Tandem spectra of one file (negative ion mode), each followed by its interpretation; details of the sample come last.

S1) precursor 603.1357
{59.0138, 253} C2H3O2-,
{71.0138, 59} C3H3O2-,
{96.9601, 41},
{113.0245, 49} C5H5O3-,
{133.0295, 57} C8H5O2-,
{284.0330, 44},
{285.0404, 999} C15H9O6-,
{286.0435, 45},
{461.0724, 259},
{483.2960, 60}
Best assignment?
C28H27O15-; most likely C28H28O15 as [M-H]-. No structure assigned. (p = 0.97). CE 27.5.

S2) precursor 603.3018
{59.0138, 999} C2H3O2-,
{71.0138, 633} C3H3O2-,
{73.0295, 159} C3H5O2-,
{85.0295, 171} C4H5O2-,
{89.0245, 471} C3H5O3-,
{101.0245, 371} C4H5O3-,
{113.0245, 420} C5H5O3-,
{119.0351, 218} C4H7O4-,
{543.2812, 167},
{561.2916, 293}
Annotation?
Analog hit: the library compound | C=C1C(OC2OC(CO)C(O)C(O)C2O)CC2C(C)(C)C(O)CCC2(C)C1CCC(C)=CCOC(=O)CC(=O)O | [M-H]- | delta +34.0055 | +H2O2. That gives C29H48O13 ([M-H]-). The scaffold is a hypothesis. CE 27.5.

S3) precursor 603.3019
{59.0138, 405} C2H3O2-,
{71.0138, 161} C3H3O2-,
{89.0244, 113} C3H5O3-,
{101.0245, 169} C4H5O3-,
{191.1444, 99} C13H19O-,
{209.1183, 182} C12H17O3-,
{245.1908, 189},
{253.0929, 563} C9H17O8-,
{289.1808, 973},
{307.1915, 999} C18H27O4-
Best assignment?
Composition C29H47O13-; not identified further. (p = 0.95). CE 27.5.

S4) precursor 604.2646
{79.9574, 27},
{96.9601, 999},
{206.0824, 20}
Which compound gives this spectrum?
No annotation. CE 27.5.

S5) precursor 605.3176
{59.0138, 999} C2H3O2-,
{71.0138, 308} C3H3O2-,
{73.0294, 113} C3H5O2-,
{85.0295, 111} C4H5O2-,
{89.0244, 106} C3H5O3-,
{101.0244, 178} C4H5O3-,
{113.0244, 221} C5H5O3-,
{357.2643, 160},
{501.3065, 923},
{519.3172, 301}
What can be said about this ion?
C29H49O13-; most likely C29H50O13 as [M-H]-. No structure assigned. (p = 0.92). CE 27.5.

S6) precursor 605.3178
{59.0138, 999} C2H3O2-,
{71.0138, 342} C3H3O2-,
{85.0295, 137} C4H5O2-,
{89.0245, 161} C3H5O3-,
{96.9600, 114},
{101.0243, 168} C4H5O3-,
{113.0245, 195} C5H5O3-,
{309.2076, 97} C18H29O4-,
{501.3067, 844},
{519.3174, 335} C26H47O10-
What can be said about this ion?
C29H49O13-; most likely C29H50O13 as [M-H]-. No structure assigned. (p = 0.91). CE 27.5.

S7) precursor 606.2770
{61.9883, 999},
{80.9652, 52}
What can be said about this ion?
Not annotated. CE 27.5.

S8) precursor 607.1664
{65.0032, 141} C4HO-,
{83.0138, 95} C4H3O2-,
{107.0139, 245},
{119.0502, 426} C8H7O-,
{125.0244, 195} C6H5O3-,
{145.0295, 220} C9H5O2-,
{151.0036, 999},
{271.0609, 483},
{487.1091, 240},
{607.1664, 932} C28H31O15- (precursor)
Which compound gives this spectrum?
C28H31O15-; most likely C28H32O15 as [M-H]-. No structure assigned. Class: Flavonoids. (p = 0.99). CE 27.5.

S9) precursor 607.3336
{59.0138, 999} C2H3O2-,
{71.0138, 250} C3H3O2-,
{73.0296, 72} C3H5O2-,
{85.0295, 138} C4H5O2-,
{101.0244, 142} C4H5O3-,
{113.0244, 146} C5H5O3-,
{359.2802, 88},
{503.3227, 935} C26H47O9-,
{521.3333, 298} C26H49O10-,
{563.3421, 103}
Identity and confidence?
C29H51O13-; most likely C29H52O13 as [M-H]-. No structure assigned. (p = 0.93). CE 27.5.

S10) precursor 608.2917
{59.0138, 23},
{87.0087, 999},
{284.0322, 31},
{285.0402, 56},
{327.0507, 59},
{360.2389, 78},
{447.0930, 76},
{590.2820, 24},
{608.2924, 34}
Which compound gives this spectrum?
Unknown. CE 27.5.

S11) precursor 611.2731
{61.9883, 55},
{71.0138, 60} C3H3O2-,
{78.9859, 50} CH3O2S-,
{79.9573, 73},
{80.9651, 478} HO3S-,
{94.9808, 120} CH3O3S-,
{148.9914, 50} C4H5O4S-,
{164.9861, 93} C4H5O5S-,
{225.0071, 171},
{611.2736, 999} C27H47O13S- (precursor)
Annotation?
Composition C27H47O13S-; not identified further. (p = 0.93). CE 27.5.

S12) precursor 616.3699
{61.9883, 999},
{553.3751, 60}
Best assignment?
Unassigned. CE 27.5.

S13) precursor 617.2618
{108.0820, 203} C7H10N-,
{132.0456, 520} C8H6NO-,
{150.0561, 228} C8H8NO2-,
{165.0431, 336},
{257.1295, 737},
{283.1088, 247},
{301.1194, 269},
{557.2401, 257} C24H30FN10O5-,
{599.2509, 999} C26H32FN10O6-,
{617.2614, 719} C26H34FN10O7- (precursor)
Best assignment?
Formula only (level 4): ion C26H34FN10O7-; adduct uncertain. CE 27.5.

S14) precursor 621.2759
{59.0138, 319} C2H3O2-,
{71.0138, 242} C3H3O2-,
{89.0244, 232} C3H5O3-,
{101.0244, 187} C4H5O3-,
{195.1388, 116} C12H19O2-,
{205.1233, 102} C13H17O2-,
{223.1338, 999} C13H19O3-,
{397.1347, 623},
{415.1454, 322},
{621.2740, 128} C28H45O15- (precursor)
Identity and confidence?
Composition C28H45O15-; not identified further. (p = 0.96). CE 27.5.

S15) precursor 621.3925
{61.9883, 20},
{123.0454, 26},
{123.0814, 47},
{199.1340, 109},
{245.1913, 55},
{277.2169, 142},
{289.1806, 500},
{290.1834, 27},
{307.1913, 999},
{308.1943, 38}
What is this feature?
No confident match or formula. CE 27.5.

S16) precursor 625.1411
{107.0139, 186},
{113.0244, 170} C5H5O3-,
{135.0452, 814} C8H7O2-,
{151.0036, 999},
{227.1288, 431} C12H19O4-,
{287.0558, 480},
{397.1347, 184},
{449.1085, 481},
{463.0871, 137},
{625.1425, 410} C27H29O17- (precursor)
Which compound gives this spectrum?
C27H29O17-; most likely C27H30O17 as [M-H]-. No structure assigned. Class: Flavonoids. (p = 0.96). CE 27.5.

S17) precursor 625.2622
{61.9883, 49},
{78.9590, 490} O3P-,
{96.9696, 90} H2O4P-,
{152.9959, 420} C3H6O5P-,
{197.1182, 197} C11H17O3-,
{241.0118, 209} C6H10O8P-,
{291.1968, 52} C18H27O3-,
{309.2064, 93},
{315.0490, 53} C9H16O10P-,
{625.2621, 999} C27H46O14P- (precursor)
Annotation?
Composition C27H46O14P-; not identified further. Class: Glycerophospholipids. (p = 0.99). CE 27.5.

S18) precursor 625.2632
{78.9591, 477} O3P-,
{96.9698, 91} H2O4P-,
{152.9958, 500} C3H6O5P-,
{165.1285, 64} C11H17O-,
{209.1183, 186} C12H17O3-,
{241.0119, 229} C6H10O8P-,
{291.1964, 193},
{309.2076, 104} C18H29O4-,
{315.0482, 56},
{625.2631, 999} C27H46O14P- (precursor)
What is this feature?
C27H46O14P-; most likely C27H47O14P as [M-H]-. No structure assigned. Class: Glycerophospholipids. (p = 0.96). CE 27.5.

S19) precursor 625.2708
{59.0138, 171} C2H3O2-,
{71.0138, 132} C3H3O2-,
{83.0503, 51} C5H7O-,
{89.0244, 130} C3H5O3-,
{101.0244, 108} C4H5O3-,
{113.0245, 48} C5H5O3-,
{209.1181, 999} C12H17O3-,
{227.1287, 197} C12H19O4-,
{397.1347, 348},
{415.1452, 196}
Which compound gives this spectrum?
C27H45O16-; most likely C27H46O16 as [M-H]-. No structure assigned. (p = 0.97). CE 27.5.

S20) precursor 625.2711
{59.0138, 177} C2H3O2-,
{71.0138, 139} C3H3O2-,
{89.0245, 136} C3H5O3-,
{96.9601, 73},
{101.0244, 106} C4H5O3-,
{113.0246, 61} C5H5O3-,
{209.1182, 999} C12H17O3-,
{227.1290, 211} C12H19O4-,
{397.1349, 358},
{415.1457, 197}
What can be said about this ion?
Composition C27H45O16-; not identified further. (p = 0.98). CE 27.5.

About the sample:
Source given for the study: Broussonetia papyrifera
MS platform: Q Exactive
Title: Reference metabolome of Broussonetia papyrifera, several tissues, redundant spectra removed
